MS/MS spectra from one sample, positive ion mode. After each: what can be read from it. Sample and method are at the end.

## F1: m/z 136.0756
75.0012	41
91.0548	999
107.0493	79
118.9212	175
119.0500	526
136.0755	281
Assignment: The ion is C8H10NO+. Possibly formed in the source. It comes off at 2.8 min.
Annotated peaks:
- 136.0755 C8H10NO+ (precursor)
- 119.0500 C8H7O+ (loss of NH3)
- 107.0493 C7H7O+ (loss of CH3N)
- 91.0548 C7H7+ (loss of CH3NO)

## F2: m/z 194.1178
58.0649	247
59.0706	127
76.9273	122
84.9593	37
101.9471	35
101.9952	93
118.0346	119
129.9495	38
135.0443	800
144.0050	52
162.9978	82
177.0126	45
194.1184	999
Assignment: Likely formula C11H15NO2 ([M+H]+, ion C11H16NO2+). It comes off at 3.1 min.
Ranked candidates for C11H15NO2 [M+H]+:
- 1,3-Benzodioxolylbutanamine, CCC(N)Cc1ccc2c(c1)OCO2 0.07
- CNC(C)Cc1cccc(C(=O)O)c1 (in silico) 0.03
- other 0.90
Annotated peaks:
- 194.1184 C11H16NO2+ (precursor)
- 135.0443 C8H7O2+ (loss of C3H9N)
- 58.0649 C3H8N+

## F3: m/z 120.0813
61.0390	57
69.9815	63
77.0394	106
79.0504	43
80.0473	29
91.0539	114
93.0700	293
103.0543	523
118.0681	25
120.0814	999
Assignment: The ion is C8H10N+. It comes off at 4.2 min.
Annotated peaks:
- 120.0814 C8H10N+ (precursor)
- 103.0543 C8H7+ (loss of NH3)
- 93.0700 C7H9+ (loss of HCN)
- 91.0539 C7H7+ (loss of CH3N)
- 77.0394 C6H5+ (loss of C2H5N)

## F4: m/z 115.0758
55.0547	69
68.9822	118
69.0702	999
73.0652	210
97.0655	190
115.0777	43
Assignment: Likely formula C6H10O2 ([M+H]+, ion C6H11O2+). Likely class: Lactones. It comes off at 6.1 min.
Ranked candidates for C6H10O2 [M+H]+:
- Caprolactone, O=C1CCCCCO1 0.38
- 5-Hexanolide, CC1CCCC(=O)O1 0.07
- Gamma-Caprolactone, CCC1CCC(=O)O1 0.05
- other 0.50
Annotated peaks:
- 97.0655 C6H9O+ (loss of H2O)
- 73.0652 C4H9O+ (loss of C2H2O)
- 69.0702 C5H9+ (loss of CH2O2)
- 55.0547 C4H7+ (loss of C2H4O2)

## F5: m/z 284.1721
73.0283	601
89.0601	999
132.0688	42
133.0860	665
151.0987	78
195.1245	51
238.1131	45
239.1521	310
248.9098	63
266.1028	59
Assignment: Likely formula C11H22O7 ([M+NH4]+, ion C11H26NO7+). Likely class: Carboxylic acids and derivatives. It comes off at 6.6 min.
Ranked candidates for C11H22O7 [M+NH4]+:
- O=COCCOCCOCCOCCOCCO (in silico) 0.21
- other 0.79
Annotated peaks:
- 195.1245 C8H19O5+ (loss of C3H7NO2)
- 133.0860 C6H13O3+
- 89.0601 C4H9O2+
- 73.0283 C3H5O2+

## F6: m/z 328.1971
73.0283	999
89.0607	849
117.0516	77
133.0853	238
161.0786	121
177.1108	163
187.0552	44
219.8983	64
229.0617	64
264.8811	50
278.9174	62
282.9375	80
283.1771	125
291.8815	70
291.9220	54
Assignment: The ion is C13H30NO8+. Another ion of the same compound would help confirm this. It comes off at 7.3 min.
Annotated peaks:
- 283.1771 C12H27O7+ (loss of CH3NO)
- 133.0853 C6H13O3+
- 89.0607 C4H9O2+
- 73.0283 C3H5O2+

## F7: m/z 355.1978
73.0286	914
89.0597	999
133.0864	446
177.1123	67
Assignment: Likely formula C15H30O9 ([M+H]+, ion C15H31O9+). Likely class: Carboxylic acids and derivatives. It comes off at 7.8 min.
Ranked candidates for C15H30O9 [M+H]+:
- O=COCCOCCOCCOCCOCCOCCOCCO (in silico) 0.22
- other 0.78
Annotated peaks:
- 177.1123 C8H17O4+
- 133.0864 C6H13O3+
- 89.0597 C4H9O2+
- 73.0286 C3H5O2+

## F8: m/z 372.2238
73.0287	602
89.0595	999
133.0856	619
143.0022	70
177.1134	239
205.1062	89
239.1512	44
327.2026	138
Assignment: Likely formula C15H30O9 ([M+NH4]+, ion C15H34NO9+). Likely class: Carboxylic acids and derivatives. It comes off at 7.8 min.
Ranked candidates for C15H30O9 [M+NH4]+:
- O=COCCOCCOCCOCCOCCOCCOCCO (in silico) 0.22
- O=C(O)CCOCCOCCOCCOCCOCCOCCO 0.05
- other 0.73
Annotated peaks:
- 327.2026 C14H31O8+ (loss of CH3NO)
- 239.1512 C10H23O6+
- 177.1134 C8H17O4+
- 133.0856 C6H13O3+
- 89.0595 C4H9O2+
- 73.0287 C3H5O2+

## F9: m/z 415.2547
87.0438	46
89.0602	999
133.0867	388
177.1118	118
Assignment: Nonaethylene glycol, OCCOCCOCCOCCOCCOCCOCCOCCOCCO; C18H38O10, [M+H]+. No standard was run. Likely class: Organooxygen compounds. It comes off at 8.0 min.
Ranked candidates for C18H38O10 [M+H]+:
- Nonaethylene glycol, OCCOCCOCCOCCOCCOCCOCCOCCOCCO 0.91
- other 0.09
Annotated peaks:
- 177.1118 C8H17O4+ (*CCOCCOCCOCCO)
- 133.0867 C6H13O3+ (*CCOCCOCCO)
- 89.0602 C4H9O2+ (*CCOCCO)
- 87.0438 C4H7O2+

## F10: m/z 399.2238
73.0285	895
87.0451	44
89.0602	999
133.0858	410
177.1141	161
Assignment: Likely formula C17H34O10 ([M+H]+, ion C17H35O10+). It comes off at 8.3 min.
Ranked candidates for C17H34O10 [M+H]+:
- O=COCCOCCOCCOCCOCCOCCOCCOCCO (in silico) 0.17
- O=C(O)CCOCCOCCOCCOCCOCCOCCOCCO 0.15
- other 0.68
Annotated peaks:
- 177.1141 C8H17O4+
- 133.0858 C6H13O3+
- 89.0602 C4H9O2+
- 87.0451 C4H7O2+
- 73.0285 C3H5O2+

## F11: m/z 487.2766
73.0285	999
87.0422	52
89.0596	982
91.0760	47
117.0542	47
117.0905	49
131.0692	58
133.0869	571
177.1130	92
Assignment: The ion is C21H43O12+. Another ion of the same compound would help confirm this. It comes off at 9.1 min.
Annotated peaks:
- 177.1130 C8H17O4+
- 133.0869 C6H13O3+
- 117.0905 C6H13O2+
- 117.0542 C5H9O3+
- 91.0760 C4H11O2+
- 89.0596 C4H9O2+
- 73.0285 C3H5O2+

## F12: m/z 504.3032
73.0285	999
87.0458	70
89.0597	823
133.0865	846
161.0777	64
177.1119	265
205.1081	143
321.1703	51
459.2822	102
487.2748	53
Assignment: Likely formula C21H42O12 ([M+NH4]+, ion C21H46NO12+). It comes off at 9.1 min.
Annotated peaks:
- 487.2748 C21H43O12+ (loss of NH3)
- 459.2822 C20H43O11+ (loss of CH3NO)
- 205.1081 C9H17O5+
- 177.1119 C8H17O4+
- 133.0865 C6H13O3+
- 89.0597 C4H9O2+
- 87.0458 C4H7O2+
- 73.0285 C3H5O2+

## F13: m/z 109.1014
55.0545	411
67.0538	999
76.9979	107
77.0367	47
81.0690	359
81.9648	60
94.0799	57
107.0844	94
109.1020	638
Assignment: The ion is C8H13+. It comes off at 9.4 min.
Annotated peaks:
- 109.1020 C8H13+ (precursor)
- 81.0690 C6H9+ (loss of C2H4)
- 67.0538 C5H7+ (loss of C3H6)
- 55.0545 C4H7+ (loss of C4H6)

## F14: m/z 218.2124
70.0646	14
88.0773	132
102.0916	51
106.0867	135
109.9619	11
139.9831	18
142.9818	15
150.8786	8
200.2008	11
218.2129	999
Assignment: The ion is C12H28NO2+. It comes off at 9.8 min.
Annotated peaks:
- 218.2129 C12H28NO2+ (precursor)
- 200.2008 C12H26NO+ (loss of H2O)

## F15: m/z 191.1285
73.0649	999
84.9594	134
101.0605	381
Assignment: Likely formula C9H18O4 ([M+H]+, ion C9H19O4+). It comes off at 9.9 min.
Ranked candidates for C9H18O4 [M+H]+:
- 1-(1-methoxypropan-2-yloxy)propan-2-yl acetate, COCC(C)OCC(C)OC(C)=O 0.43
- 2-(1-methoxypropan-2-yloxy)propyl acetate, COCC(C)OC(C)COC(C)=O 0.06
- 2-(2-methoxypropoxy)propyl acetate, COC(C)COC(C)COC(C)=O 0.04
- other 0.47
Annotated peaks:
- 101.0605 C5H9O2+ (loss of C4H10O2)
- 73.0649 C4H9O+

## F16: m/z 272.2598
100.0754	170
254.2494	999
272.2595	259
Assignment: Likely formula C16H33NO2 ([M+H]+, ion C16H34NO2+). It comes off at 13.8 min.
Ranked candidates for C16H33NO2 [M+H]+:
- CCCCCCCCCCCCN1CCOC(O)C1 (in silico) 0.11
- other 0.89
Annotated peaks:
- 272.2595 C16H34NO2+ (precursor)
- 254.2494 C16H32NO+ (loss of H2O)
- 100.0754 C5H10NO+

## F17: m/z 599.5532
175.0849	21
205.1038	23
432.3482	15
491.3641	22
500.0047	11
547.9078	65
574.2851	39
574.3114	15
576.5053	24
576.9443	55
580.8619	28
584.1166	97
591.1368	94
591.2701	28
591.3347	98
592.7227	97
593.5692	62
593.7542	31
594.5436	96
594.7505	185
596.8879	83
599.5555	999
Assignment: Unassigned. It comes off at 13.8 min.

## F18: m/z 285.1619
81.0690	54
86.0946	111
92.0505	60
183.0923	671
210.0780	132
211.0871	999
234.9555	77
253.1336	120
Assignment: Likely formula C17H20N2O2 ([M+H]+, ion C17H21N2O2+). It comes off at 14.6 min.
Annotated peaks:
- 253.1336 C16H17N2O+ (loss of CH4O)
- 211.0871 C13H11N2O+ (loss of C4H10O)
- 183.0923 C12H11N2+
- 92.0505 C6H6N+
- 81.0690 C6H9+

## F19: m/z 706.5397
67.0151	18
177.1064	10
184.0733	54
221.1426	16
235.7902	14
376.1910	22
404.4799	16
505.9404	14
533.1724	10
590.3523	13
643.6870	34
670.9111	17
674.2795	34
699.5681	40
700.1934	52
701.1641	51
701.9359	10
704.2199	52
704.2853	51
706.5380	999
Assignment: Fragments are those of a phosphatidylcholine. Mass fits PC 30:0, C38H76NO8P, as [M+H]+. It comes off at 15.0 min.
Annotated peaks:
- 706.5380 C38H77NO8P+ (precursor)
- 184.0733 C5H15NO4P+

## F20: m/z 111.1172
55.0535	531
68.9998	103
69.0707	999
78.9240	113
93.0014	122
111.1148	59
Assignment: The ion is C8H15+. It comes off at 15.1 min.
Annotated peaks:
- 69.0707 C5H9+ (loss of C3H6)
- 55.0535 C4H7+ (loss of C4H8)

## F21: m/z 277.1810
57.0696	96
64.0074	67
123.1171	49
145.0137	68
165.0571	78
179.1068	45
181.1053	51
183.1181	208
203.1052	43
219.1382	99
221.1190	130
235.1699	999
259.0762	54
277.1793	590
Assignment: The ion is C17H25O3+. It comes off at 15.1 min.
Ranked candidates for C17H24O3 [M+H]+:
- (3,6-ditert-butyl-2-formylphenyl) acetate, CC(=O)Oc1c(C(C)(C)C)ccc(C(C)(C)C)c1C=O 0.09
- (2,6-ditert-butyl-4-formylphenyl) acetate, CC(=O)Oc1c(C(C)(C)C)cc(C=O)cc1C(C)(C)C 0.04
- CC(=O)OC=C1C=C(C(C)(C)C)C(=O)C(C(C)(C)C)=C1 0.03
- other 0.84
Annotated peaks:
- 277.1793 C17H25O3+ (precursor)
- 235.1699 C15H23O2+ (loss of C2H2O)
- 221.1190 C13H17O3+ (loss of C4H8)
- 219.1382 C14H19O2+ (loss of C3H6O)
- 183.1181 C14H15+ (loss of C3H10O3)
- 179.1068 C11H15O2+ (loss of C6H10O)
- 123.1171 C9H15+
- 57.0696 C4H9+

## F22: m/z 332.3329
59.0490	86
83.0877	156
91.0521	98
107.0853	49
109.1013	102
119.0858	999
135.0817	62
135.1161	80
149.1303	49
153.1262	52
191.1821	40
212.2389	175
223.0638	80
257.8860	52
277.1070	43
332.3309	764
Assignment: The ion is C23H42N+. It comes off at 15.2 min.
Annotated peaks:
- 332.3309 C23H42N+ (precursor)
- 212.2389 C14H30N+
- 135.1161 C10H15+
- 119.0858 C9H11+
- 109.1013 C8H13+
- 107.0853 C8H11+

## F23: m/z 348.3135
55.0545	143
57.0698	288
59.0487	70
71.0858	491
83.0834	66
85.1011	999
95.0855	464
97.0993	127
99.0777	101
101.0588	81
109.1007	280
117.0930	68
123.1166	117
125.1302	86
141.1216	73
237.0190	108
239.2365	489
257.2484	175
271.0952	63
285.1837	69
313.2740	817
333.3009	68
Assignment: Tentative: MG 16:0 (C19H38O4, [M+NH4]+). It comes off at 15.6 min.
Annotated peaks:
- 313.2740 C19H37O3+ (loss of H2O + NH3)
- 257.2484 C16H33O2+ (loss of C3H9NO2)
- 239.2365 C16H31O+
- 123.1166 C9H15+
- 109.1007 C8H13+
- 101.0588 C5H9O2+
- 95.0855 C7H11+
- 85.1011 C6H13+
- 71.0858 C5H11+

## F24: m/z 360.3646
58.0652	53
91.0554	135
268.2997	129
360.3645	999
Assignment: Cetalkonium, CCCCCCCCCCCCCCCC[N+](C)(C)Cc1ccccc1 or a close isomer (C25H46N, [M]+). It comes off at 16.1 min.
Ranked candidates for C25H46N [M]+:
- Cetalkonium, CCCCCCCCCCCCCCCC[N+](C)(C)Cc1ccccc1 0.97
- other 0.03
Annotated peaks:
- 360.3645 C25H46N+ (precursor)
- 268.2997 C18H38N+ (loss of C7H8)
- 91.0554 C7H7+
- 58.0652 C3H8N+

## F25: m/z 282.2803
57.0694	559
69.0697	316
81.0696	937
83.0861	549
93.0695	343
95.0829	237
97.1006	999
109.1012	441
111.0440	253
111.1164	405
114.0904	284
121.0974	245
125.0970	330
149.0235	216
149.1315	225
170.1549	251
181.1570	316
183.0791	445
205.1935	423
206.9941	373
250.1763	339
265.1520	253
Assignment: The ion is C18H36NO+. It comes off at 16.2 min.
Annotated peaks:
- 170.1549 C10H20NO+
- 125.0970 C8H13O+
- 114.0904 C6H12NO+
- 111.1164 C8H15+
- 109.1012 C8H13+
- 97.1006 C7H13+
- 93.0695 C7H9+
- 83.0861 C6H11+
- 81.0696 C6H9+
- 69.0697 C5H9+
- 57.0694 C4H9+

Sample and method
Species: Mus musculus
Instrument: 6545 Q-TOF LC/MS
Study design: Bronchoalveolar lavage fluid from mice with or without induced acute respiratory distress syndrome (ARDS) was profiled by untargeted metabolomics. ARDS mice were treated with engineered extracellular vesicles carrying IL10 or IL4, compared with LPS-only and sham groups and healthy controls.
Preparation in this study: BALF extracted with chloroform-methanol-water (1:3:1); LC-MS/MS on Agilent 6545 Q-TOF, Poroshell 120 SB-C18 column (2.1x100 mm, 2.7 um), positive mode.
Latitude and longitude as deposited: 40.00 N, 83.02 W
Treatment: LPS ARDS plus IL10 engineered EVs
Health: ARDS model
Extract: chloroform-methanol-water (1:3:1)
Material: bronchoalveolar lavage fluid
Study: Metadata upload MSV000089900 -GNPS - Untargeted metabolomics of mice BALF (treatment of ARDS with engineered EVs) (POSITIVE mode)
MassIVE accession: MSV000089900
